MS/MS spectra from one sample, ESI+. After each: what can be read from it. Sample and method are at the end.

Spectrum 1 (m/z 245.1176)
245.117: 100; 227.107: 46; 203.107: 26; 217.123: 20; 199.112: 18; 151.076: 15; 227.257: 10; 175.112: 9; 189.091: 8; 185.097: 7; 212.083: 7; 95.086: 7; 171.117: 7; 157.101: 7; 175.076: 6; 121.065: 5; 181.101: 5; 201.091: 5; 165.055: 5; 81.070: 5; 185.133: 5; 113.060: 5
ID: Fragment formulas: 227.107 C15H15O2+, 203.107 C13H15O2+. Composition C15H17O3+; not identified further. Estimated probability 1.00. It comes off at 8.1 min.

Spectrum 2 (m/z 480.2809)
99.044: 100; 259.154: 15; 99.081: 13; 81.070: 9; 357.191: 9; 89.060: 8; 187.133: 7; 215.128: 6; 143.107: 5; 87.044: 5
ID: Peaks explained: 259.154 C13H23O5+, 187.133 C10H19O3+, 99.081 C6H11O+, 99.044 C5H7O2+, 89.060 C4H9O2+, 81.070 C6H9+. Likely formula C22H38O10 ([M+NH4]+, ion C22H42NO10+). Estimated probability 0.99. It comes off at 8.2 min.

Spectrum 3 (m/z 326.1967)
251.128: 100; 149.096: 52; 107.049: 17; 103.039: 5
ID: Peaks explained: 251.128 C14H19O4+, 149.096 C10H13O+, 107.049 C7H7O+. Ion formula probably C17H28NO5+. Estimated probability 0.89. It comes off at 8.2 min.

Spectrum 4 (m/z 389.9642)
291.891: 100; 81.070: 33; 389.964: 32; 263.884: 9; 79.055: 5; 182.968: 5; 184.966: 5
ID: Level 4: C16H10BrClN3O2+. It comes off at 8.2 min.

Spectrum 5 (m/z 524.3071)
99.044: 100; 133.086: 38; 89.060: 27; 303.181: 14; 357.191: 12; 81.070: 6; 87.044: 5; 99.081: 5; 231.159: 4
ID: Main product ions: 303.181 C15H27O6+, 99.044 C5H7O2+, 89.060 C4H9O2+. Likely formula C24H42O11 ([M+NH4]+, ion C24H46NO11+). Class: Organooxygen compounds. Estimated probability 0.99. It comes off at 8.2 min.

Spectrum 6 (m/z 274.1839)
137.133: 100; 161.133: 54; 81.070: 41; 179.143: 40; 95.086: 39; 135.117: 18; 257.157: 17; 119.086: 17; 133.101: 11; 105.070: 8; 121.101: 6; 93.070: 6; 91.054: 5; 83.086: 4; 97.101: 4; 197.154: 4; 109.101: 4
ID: Peaks explained: 179.143 C12H19O+, 161.133 C12H17+, 137.133 C10H17+, 81.070 C6H9+. Composition C14H28NO2S+; not identified further. Estimated probability 0.96. It comes off at 8.2 min.

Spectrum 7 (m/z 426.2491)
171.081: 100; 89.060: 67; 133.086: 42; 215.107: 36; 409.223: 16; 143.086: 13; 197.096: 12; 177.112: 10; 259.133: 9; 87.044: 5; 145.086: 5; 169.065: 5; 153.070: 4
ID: Assigned ions: 409.223 C22H33O7+, 215.107 C14H15O2+, 171.081 C12H11O+, 89.060 C4H9O2+. Likely formula C22H32O7 ([M+NH4]+, ion C22H36NO7+). Class: Naphthalenes. Estimated probability 0.98. It comes off at 8.3 min.
Possible structures for C22H32O7 [M+NH4]+ (probability): OCCOCCOCCOCCOCCOCCOc1ccc2ccccc2c1: 0.19; none of these: 0.81

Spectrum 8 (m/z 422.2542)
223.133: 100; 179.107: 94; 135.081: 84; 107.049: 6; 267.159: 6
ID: Assigned ions: 223.133 C13H19O3+, 179.107 C11H15O2+, 135.081 C9H11O+, 107.049 C7H7O+. Composition C23H36NO6+; not identified further. Class: Benzene and substituted derivatives. Estimated probability 1.00. It comes off at 8.3 min.

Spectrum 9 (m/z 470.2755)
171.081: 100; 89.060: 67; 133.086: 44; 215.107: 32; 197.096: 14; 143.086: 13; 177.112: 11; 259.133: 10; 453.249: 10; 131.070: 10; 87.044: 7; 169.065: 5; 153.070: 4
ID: Fragment formulas: 215.107 C14H15O2+, 171.081 C12H11O+, 89.060 C4H9O2+. Likely formula C24H36O8 ([M+NH4]+, ion C24H40NO8+). Estimated probability 0.99. It comes off at 8.3 min.
Possible structures for C24H36O8 [M+NH4]+ (probability): OCCOCCOCCOCCOCCOCCOCCOc1cccc2ccccc12 (in silico): 0.09; OCCOCCOCCOCCOCCOCCOCCOc1ccc2ccccc2c1 (in silico): 0.03; none of these: 0.88

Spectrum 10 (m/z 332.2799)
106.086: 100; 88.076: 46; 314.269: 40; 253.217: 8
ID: Fragments: 106.086 C4H12NO2+, 88.076 C4H10NO+. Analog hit: 3-hydroxytetradecanoyl threonine | CCCCCCCCCCCC(O)CC(=O)NC(C(=O)O)C(C)O | [M+H]+ | delta -13.9793 | +H2 -O. (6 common, 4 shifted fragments) So [M+H]+ of C18H37NO4. The scaffold is a hypothesis. It comes off at 8.3 min.

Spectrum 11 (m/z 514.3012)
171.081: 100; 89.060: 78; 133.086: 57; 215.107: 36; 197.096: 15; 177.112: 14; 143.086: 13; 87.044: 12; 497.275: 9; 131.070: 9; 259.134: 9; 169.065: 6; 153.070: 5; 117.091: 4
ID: Fragments: 215.107 C14H15O2+, 197.096 C14H13O+, 171.081 C12H11O+, 89.060 C4H9O2+. Composition C26H44NO9+; not identified further. Class: Naphthalenes. Estimated probability 0.99. It comes off at 8.4 min.

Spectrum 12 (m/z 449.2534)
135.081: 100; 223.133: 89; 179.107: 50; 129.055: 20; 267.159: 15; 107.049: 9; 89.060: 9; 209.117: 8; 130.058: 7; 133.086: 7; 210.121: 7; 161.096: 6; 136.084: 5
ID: Main product ions: 267.159 C15H23O4+, 223.133 C13H19O3+, 179.107 C11H15O2+, 135.081 C9H11O+, 129.055 C6H9O3+, 107.049 C7H7O+. Likely formula C25H36O7 ([M+H]+, ion C25H37O7+). Class: Benzene and substituted derivatives. Estimated probability 0.95. It comes off at 8.4 min.
Possible structures for C25H36O7 [M+H]+ (probability): CC(C)(c1ccc(OCCOCCO)cc1)c1ccc(OCCOCCOCCO)cc1 (in silico): 0.14; CC(C)(c1ccc(OCCOCCO)cc1)c1ccc(OCCOCCO)c(CCO)c1: 0.07; CC(C)(c1ccc(OCCO)cc1)c1ccc(OCCOCCOCCOCCO)cc1 (in silico): 0.05; none of these: 0.74

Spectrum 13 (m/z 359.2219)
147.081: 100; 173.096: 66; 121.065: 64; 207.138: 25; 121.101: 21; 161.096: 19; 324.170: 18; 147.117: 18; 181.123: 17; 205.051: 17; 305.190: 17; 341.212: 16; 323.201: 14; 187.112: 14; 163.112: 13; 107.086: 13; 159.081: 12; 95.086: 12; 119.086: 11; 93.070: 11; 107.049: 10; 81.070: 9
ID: Assigned ions: 207.138 C13H19O2+, 173.096 C12H13O+, 161.096 C11H13O+, 147.081 C10H11O+, 121.101 C9H13+, 121.065 C8H9O+. Likely formula C22H30O4 ([M+H]+, ion C22H31O4+). Estimated probability 0.95. It comes off at 8.4 min.

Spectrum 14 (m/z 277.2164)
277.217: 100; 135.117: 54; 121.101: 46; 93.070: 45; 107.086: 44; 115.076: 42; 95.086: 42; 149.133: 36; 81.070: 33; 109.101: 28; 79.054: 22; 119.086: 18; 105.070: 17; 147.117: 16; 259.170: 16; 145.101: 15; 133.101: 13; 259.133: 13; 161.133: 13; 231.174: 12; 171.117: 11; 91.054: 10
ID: Fragments: 135.117 C10H15+, 121.101 C9H13+. Composition C18H29O2+; not identified further. Estimated probability 1.00. It comes off at 8.4 min.

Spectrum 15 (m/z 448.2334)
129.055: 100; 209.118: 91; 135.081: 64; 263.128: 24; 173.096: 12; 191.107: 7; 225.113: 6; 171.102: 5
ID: Peaks explained: 209.118 C12H17O3+, 129.055 C6H9O3+. Composition C24H34NO7+; not identified further. Class: Benzene and substituted derivatives. Estimated probability 1.00. It comes off at 8.4 min.

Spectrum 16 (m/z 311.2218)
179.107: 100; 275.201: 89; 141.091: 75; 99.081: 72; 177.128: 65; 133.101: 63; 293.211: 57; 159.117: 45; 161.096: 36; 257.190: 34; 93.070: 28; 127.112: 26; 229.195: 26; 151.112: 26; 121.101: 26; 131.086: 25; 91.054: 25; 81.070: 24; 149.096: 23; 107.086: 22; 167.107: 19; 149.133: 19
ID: Fragment formulas: 275.201 C18H27O2+, 179.107 C11H15O2+, 141.091 C8H13O2+. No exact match. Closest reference: FA 18:2;O ([M+H]+ 297.2424), shifted by +13.9793 (+O -H2). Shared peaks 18, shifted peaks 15. Ion C18H31O4+, neutral C18H30O4. The link is tentative. It comes off at 8.4 min.

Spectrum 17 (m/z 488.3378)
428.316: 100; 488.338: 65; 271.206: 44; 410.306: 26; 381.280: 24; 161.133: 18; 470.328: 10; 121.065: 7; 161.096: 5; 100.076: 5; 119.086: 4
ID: Main product ions: 428.316 C27H42NO3+, 271.206 C19H27O+. Composition C29H46NO5+; not identified further. Class: Steroids and steroid derivatives. Estimated probability 1.00. It comes off at 8.5 min.

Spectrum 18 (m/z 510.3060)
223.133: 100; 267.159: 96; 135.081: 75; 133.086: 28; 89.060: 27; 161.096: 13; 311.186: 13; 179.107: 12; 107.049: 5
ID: Main product ions: 311.186 C17H27O5+, 267.159 C15H23O4+, 223.133 C13H19O3+, 179.107 C11H15O2+, 161.096 C11H13O+, 135.081 C9H11O+. Likely formula C27H40O8 ([M+NH4]+, ion C27H44NO8+). Class: Benzene and substituted derivatives. Estimated probability 0.98. It comes off at 8.5 min.
Possible structures for C27H40O8 [M+NH4]+ (probability): CC(C)(c1ccc(OCCOCCOCCO)cc1)c1ccc(OCCOCCOCCO)cc1: 0.25; CC(C)(c1ccc(OCCOCCO)cc1)c1ccc(OCCOCCOCCOCCO)cc1 (in silico): 0.08; CCC(c1ccc(OCCOCCOCCO)cc1)c1ccc(OCCOCCOCCO)cc1: 0.04; none of these: 0.63

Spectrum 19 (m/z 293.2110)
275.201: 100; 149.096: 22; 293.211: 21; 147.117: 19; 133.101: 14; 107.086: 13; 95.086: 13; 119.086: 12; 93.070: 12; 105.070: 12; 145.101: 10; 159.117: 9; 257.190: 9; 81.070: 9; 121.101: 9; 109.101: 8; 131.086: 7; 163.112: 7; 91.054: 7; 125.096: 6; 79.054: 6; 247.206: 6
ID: Fragment formulas: 275.201 C18H27O2+, 149.096 C10H13O+, 147.117 C11H15+, 107.086 C8H11+. Composition C18H29O3+; not identified further. Estimated probability 1.00. May be an in-source fragment of scan 16. It comes off at 8.5 min.

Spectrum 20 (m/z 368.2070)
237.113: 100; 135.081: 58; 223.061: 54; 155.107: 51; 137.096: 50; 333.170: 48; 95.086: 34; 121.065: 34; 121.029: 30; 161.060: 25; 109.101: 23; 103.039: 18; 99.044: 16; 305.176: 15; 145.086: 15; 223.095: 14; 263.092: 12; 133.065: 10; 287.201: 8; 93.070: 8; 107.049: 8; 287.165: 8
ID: Peaks explained: 237.113 C13H17O4+, 223.061 C11H11O5+, 155.107 C9H15O2+, 135.081 C9H11O+. Likely formula C19H26O6 ([M+NH4]+, ion C19H30NO6+). Estimated probability 0.94. It comes off at 8.5 min.

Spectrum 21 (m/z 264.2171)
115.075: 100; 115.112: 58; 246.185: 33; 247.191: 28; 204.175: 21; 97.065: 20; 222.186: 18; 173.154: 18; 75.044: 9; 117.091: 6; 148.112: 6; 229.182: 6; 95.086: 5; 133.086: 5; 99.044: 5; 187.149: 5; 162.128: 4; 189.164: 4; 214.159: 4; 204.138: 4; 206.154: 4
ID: Peaks explained: 247.191 C13H27O4+, 115.112 C7H15O+, 115.075 C6H11O2+. Likely formula C13H26O4 ([M+NH4]+, ion C13H30NO4+). Estimated probability 0.91. It comes off at 8.5 min.

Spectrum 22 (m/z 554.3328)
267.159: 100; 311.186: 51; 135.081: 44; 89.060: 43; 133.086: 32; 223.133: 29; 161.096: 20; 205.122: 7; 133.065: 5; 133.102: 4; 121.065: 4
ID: Main product ions: 311.186 C17H27O5+, 267.159 C15H23O4+, 223.133 C13H19O3+, 161.096 C11H13O+, 135.081 C9H11O+, 89.060 C4H9O2+. Likely formula C29H44O9 ([M+NH4]+, ion C29H48NO9+). Class: Benzene and substituted derivatives. Estimated probability 0.97. It comes off at 8.5 min.
Possible structures for C29H44O9 [M+NH4]+ (probability): CC(C)(c1ccc(OCCOCCOCCO)cc1)c1ccc(OCCOCCOCCOCCO)cc1 (in silico): 0.16; CC(C)(c1ccc(OCCOCCOCCO)cc1)c1ccc(OCCOCCOCCO)c(CCO)c1: 0.06; none of these: 0.78

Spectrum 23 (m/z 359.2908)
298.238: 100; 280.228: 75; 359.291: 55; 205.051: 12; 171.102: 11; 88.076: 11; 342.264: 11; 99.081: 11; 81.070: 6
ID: Fragments: 342.264 C19H36NO4+, 298.238 C17H32NO3+, 280.228 C17H30NO2+, 171.102 C9H15O3+, 99.081 C6H11O+, 88.076 C4H10NO+. Likely formula C19H38N2O4 ([M+H]+, ion C19H39N2O4+). Estimated probability 0.97. It comes off at 8.6 min.

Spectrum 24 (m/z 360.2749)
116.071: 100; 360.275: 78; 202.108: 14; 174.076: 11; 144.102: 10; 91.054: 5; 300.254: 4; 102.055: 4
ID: Main product ions: 202.108 C9H16NO4+, 116.071 C5H10NO2+. Composition C19H38NO5+; not identified further. Class: Carboxylic acids and derivatives. Estimated probability 1.00. It comes off at 8.7 min.
Possible structures for C19H37NO5 [M+H]+ (probability): 3-[2-carboxyethyl(3-decoxypropyl)amino]propanoic acid, CCCCCCCCCCOCCCN(CCC(=O)O)CCC(=O)O: 0.30; CC(C)CCCCCCCOCCCN(CCC(=O)O)CCC(=O)O: 0.15; none of these: 0.55

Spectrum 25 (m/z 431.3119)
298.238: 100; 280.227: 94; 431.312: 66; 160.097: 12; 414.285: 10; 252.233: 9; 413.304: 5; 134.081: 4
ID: Peaks explained: 414.285 C22H40NO6+, 298.238 C17H32NO3+, 280.227 C17H30NO2+, 252.233 C16H30NO+, 160.097 C7H14NO3+, 134.081 C5H12NO3+. Ion formula probably C22H43N2O6+. Estimated probability 0.53. It comes off at 8.8 min.

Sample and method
Source given for the study: environmental samples
Acquired on: Q Exactive
Study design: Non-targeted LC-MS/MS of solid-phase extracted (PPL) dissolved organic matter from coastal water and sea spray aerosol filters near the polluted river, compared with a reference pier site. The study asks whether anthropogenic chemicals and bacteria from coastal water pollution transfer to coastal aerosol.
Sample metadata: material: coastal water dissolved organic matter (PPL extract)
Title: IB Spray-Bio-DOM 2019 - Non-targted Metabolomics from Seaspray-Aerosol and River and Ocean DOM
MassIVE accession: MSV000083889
